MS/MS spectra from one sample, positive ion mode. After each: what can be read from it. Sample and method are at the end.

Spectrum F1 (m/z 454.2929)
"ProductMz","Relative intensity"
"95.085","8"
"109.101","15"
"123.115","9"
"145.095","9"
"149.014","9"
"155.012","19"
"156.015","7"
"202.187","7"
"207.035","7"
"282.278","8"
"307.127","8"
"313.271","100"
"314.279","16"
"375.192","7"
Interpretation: lysophosphatidylethanolamine; LPE 16:0; C21H44NO7P; [M+H]+. Retention time: 6.7 min.
Annotated peaks: 95.085 C7H11+; 109.101 C8H13+; 282.278 C18H36NO+; 313.271 C19H37O3+

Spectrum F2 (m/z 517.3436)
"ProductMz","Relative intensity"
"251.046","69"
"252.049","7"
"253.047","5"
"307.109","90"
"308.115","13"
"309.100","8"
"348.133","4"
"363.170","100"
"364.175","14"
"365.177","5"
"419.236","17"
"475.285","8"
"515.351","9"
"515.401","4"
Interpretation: Ion C31H50O4P+, likely [M+H]+ of C31H49O4P; structure open. Likely class: Organic phosphoric acids and derivatives. Confidence 0.93. Retention time: 10.4 min.
Structure candidates for C31H49O4P [M+H]+, most likely first: CC(C)OP(=O)(Oc1ccc(C(C)(C)C)cc1C(C)(C)C)Oc1ccc(C(C)(C)C)cc1C(C)(C)C (in silico), p=14%; CCCOP(=O)(Oc1ccc(C(C)(C)C)cc1C(C)(C)C)Oc1ccc(C(C)(C)C)cc1C(C)(C)C (in silico), p=6%; other, p=80%
Annotated peaks: 251.046 C12H12O4P+; 307.109 C16H20O4P+; 363.170 C20H28O4P+; 419.236 C24H36O4P+

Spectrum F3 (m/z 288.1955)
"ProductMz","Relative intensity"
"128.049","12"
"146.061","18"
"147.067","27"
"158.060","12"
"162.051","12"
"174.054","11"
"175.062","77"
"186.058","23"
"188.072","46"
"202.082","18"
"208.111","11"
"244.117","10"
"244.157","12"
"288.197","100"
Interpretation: The ion is C18H26NO2+. Likely class: Quinolines and derivatives. Confidence 0.98. Retention time: 11.4 min.
Annotated peaks: 128.049 C9H6N+; 146.061 C9H8NO+; 158.060 C10H8NO+; 174.054 C10H8NO2+; 188.072 C11H10NO2+; 208.111 C15H14N+; 288.197 precursor

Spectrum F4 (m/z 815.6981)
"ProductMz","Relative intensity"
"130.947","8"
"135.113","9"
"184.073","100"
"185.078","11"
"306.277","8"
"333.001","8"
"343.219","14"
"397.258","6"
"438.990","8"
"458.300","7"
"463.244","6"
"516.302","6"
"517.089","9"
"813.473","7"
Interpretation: Fragments are those of a sphingomyelin. Mass fits SM 42:1;O2, C47H95N2O6P, as [M+H]+. Retention time: 7.1 min.
Annotated peaks: 135.113 C5H15N2O2+; 184.073 C5H15NO4P+; 306.277 C20H36NO+

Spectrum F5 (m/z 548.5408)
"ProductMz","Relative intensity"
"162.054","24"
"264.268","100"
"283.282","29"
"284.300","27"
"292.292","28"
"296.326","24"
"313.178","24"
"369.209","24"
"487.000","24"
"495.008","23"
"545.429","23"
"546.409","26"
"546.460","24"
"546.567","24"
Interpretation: Lipid: Cer 18:1;O2/18:0 (C36H71NO3, [M+H-H2O]+). Retention time: 11.0 min.
Annotated peaks: 264.268 C18H34N+

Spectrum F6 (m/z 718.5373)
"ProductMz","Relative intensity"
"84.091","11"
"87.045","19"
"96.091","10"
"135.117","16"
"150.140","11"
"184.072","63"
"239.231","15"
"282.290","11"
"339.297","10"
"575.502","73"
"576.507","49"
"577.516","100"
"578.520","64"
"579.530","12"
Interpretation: The ion is C39H77NO8P+. Likely class: Glycerophospholipids. Confidence 0.99. Retention time: 10.2 min.
Annotated peaks: 87.045 C4H7O2+; 135.117 C10H15+; 184.072 C5H15NO4P+; 575.502 C37H67O4+; 576.507 C33H71NO4P+; 577.516 C37H69O4+

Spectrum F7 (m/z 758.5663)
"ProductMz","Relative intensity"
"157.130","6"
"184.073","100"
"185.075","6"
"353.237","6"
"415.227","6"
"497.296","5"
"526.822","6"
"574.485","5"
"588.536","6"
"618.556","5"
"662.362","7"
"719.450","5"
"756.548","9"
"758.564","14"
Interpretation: Fragments are those of a phosphatidylcholine. Mass fits PC 34:2, C42H80NO8P, as [M+H]+. Retention time: 11.2 min.
Annotated peaks: 184.073 C5H15NO4P+; 574.485 C36H64NO4+; 588.536 C38H70NO3+; 618.556 C36H77NO4P+; 758.564 precursor

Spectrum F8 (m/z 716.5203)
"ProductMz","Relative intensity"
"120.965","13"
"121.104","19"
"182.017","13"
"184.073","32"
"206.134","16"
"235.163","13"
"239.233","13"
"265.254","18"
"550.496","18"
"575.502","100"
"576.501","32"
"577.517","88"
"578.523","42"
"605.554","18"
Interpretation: The ion is C39H75NO8P+. Likely class: Glycerophospholipids. Confidence 0.95. Retention time: 10.4 min.
Annotated peaks: 184.073 C5H15NO4P+; 265.254 C18H33O+; 575.502 C37H67O4+; 576.501 C36H66NO4+; 577.517 C37H69O4+

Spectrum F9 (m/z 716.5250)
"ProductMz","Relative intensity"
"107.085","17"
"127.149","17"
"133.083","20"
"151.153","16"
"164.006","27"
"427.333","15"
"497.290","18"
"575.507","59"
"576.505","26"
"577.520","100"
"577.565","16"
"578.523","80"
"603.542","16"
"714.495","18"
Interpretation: Fragments are those of a phosphatidylethanolamine. Mass fits PE 34:2, C39H74NO8P, as [M+H]+. Retention time: 12.1 min.
Annotated peaks: 107.085 C8H11+; 127.149 C9H19+; 427.333 C25H48O3P+; 575.507 C37H67O4+; 577.520 C37H69O4+

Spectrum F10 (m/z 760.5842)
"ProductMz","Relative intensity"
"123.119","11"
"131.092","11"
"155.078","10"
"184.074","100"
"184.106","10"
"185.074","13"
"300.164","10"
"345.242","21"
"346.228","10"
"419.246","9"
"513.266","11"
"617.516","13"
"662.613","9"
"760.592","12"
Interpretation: Lipid: PC 34:1 (C42H82NO8P, [M+H]+). Retention time: 7.7 min.
Annotated peaks: 184.074 C5H15NO4P+; 345.242 C22H33O3+; 617.516 C39H69O5+; 662.613 C42H80NO4+; 760.592 precursor

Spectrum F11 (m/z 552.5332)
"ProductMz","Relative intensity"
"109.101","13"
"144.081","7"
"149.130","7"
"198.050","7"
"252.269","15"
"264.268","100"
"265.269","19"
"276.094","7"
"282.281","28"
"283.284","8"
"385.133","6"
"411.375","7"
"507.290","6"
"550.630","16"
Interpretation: ceramide; Cer 18:1;O2/17:0; C35H69NO3; [M+H]+. Retention time: 9.4 min.
Annotated peaks: 109.101 C8H13+; 252.269 C17H34N+; 264.268 C18H34N+; 282.281 C18H36NO+

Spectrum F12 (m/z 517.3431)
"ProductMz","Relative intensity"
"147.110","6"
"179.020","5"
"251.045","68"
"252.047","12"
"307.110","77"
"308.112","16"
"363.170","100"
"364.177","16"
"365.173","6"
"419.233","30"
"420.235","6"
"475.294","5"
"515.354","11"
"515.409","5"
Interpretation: Ion C31H50O4P+, likely [M+H]+ of C31H49O4P; structure open. Likely class: Organic phosphoric acids and derivatives. Confidence 0.92. Retention time: 10.3 min.
Structure candidates for C31H49O4P [M+H]+, most likely first: CC(C)OP(=O)(Oc1ccc(C(C)(C)C)cc1C(C)(C)C)Oc1ccc(C(C)(C)C)cc1C(C)(C)C (in silico), p=14%; CCCOP(=O)(Oc1ccc(C(C)(C)C)cc1C(C)(C)C)Oc1ccc(C(C)(C)C)cc1C(C)(C)C (in silico), p=6%; other, p=80%
Annotated peaks: 251.045 C12H12O4P+; 307.110 C16H20O4P+; 363.170 C20H28O4P+; 419.233 C24H36O4P+; 475.294 C28H44O4P+

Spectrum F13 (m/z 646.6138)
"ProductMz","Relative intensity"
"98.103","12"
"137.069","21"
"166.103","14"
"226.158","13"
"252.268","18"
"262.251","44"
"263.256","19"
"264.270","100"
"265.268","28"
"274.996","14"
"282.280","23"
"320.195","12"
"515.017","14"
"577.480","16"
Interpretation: Fragments are those of a ceramide. Mass fits Cer 42:3;O2, C42H79NO3, as [M+H]+. Retention time: 11.1 min.
Annotated peaks: 226.158 C16H20N+; 252.268 C17H34N+; 262.251 C18H32N+; 264.270 C18H34N+; 282.280 C18H36NO+

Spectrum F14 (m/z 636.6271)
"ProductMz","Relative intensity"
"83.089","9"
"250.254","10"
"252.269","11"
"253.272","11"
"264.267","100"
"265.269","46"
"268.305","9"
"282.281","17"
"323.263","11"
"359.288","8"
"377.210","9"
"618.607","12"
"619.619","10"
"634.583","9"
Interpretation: [M+H]+ of Cer 18:1;O2/23:0, C41H81NO3 (rule-based lipid annotation). Retention time: 10.6 min.
Annotated peaks: 250.254 C17H32N+; 252.269 C17H34N+; 264.267 C18H34N+; 282.281 C18H36NO+

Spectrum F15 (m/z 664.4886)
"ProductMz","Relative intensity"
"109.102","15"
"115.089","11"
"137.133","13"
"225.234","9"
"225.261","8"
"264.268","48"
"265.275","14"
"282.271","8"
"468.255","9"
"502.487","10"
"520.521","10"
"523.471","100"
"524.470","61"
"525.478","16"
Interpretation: Fragments are those of a phosphatidylethanolamine. Mass fits PE 30:0, C35H70NO8P, as [M+H]+. Retention time: 9.3 min.
Annotated peaks: 109.102 C8H13+; 137.133 C10H17+; 264.268 C18H34N+; 523.471 C33H63O4+; 524.470 C32H62NO4+

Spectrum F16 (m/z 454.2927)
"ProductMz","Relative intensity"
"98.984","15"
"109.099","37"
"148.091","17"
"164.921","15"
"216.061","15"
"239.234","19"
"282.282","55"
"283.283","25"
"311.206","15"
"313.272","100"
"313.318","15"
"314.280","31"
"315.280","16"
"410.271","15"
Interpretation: [M+H]+ of LPE 16:0, C21H44NO7P (rule-based lipid annotation). Retention time: 6.7 min.
Annotated peaks: 98.984 H4O4P+; 282.282 C18H36NO+; 313.272 C19H37O3+

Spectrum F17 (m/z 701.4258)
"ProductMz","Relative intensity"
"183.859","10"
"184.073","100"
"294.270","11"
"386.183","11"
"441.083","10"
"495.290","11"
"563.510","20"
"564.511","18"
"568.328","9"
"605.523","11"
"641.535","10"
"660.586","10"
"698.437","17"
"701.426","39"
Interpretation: No annotation. Retention time: 12.1 min.

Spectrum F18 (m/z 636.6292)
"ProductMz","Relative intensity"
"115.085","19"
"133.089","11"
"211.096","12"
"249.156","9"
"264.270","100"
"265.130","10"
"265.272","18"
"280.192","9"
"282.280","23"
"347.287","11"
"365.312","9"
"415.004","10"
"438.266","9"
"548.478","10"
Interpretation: Cer 18:1;O2/23:0, C41H81NO3, [M+H]+; ceramide by its class-specific fragments. Double-bond positions are not determined. Retention time: 10.8 min.
Annotated peaks: 264.270 C18H34N+; 282.280 C18H36NO+

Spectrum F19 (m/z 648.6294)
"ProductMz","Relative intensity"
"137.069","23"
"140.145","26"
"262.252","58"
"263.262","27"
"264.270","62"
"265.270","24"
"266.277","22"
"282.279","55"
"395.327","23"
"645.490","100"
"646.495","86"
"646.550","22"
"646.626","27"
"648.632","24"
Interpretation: Lipid: Cer 42:2;O2 (C42H81NO3, [M+H]+). Retention time: 10.0 min.
Annotated peaks: 262.252 C18H32N+; 264.270 C18H34N+; 282.279 C18H36NO+; 648.632 precursor

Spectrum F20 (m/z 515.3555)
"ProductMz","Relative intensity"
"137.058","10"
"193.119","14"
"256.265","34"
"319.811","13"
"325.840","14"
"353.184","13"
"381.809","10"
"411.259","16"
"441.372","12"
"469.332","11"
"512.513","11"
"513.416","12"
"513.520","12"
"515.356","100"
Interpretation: No confident match or formula. Retention time: 11.9 min.

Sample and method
Source given for the study: Homo sapiens
Acquired on: maXis
Preparation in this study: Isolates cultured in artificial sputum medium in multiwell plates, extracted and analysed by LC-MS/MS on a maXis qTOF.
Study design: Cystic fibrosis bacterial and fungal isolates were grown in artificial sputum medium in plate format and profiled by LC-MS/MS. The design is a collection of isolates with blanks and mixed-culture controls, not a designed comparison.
Medium: artificial sputum medium
Material: culture
Data set: CF Strains ASM Media
Tags: Cystic Fibrosis, isolates, pathogen
Accession: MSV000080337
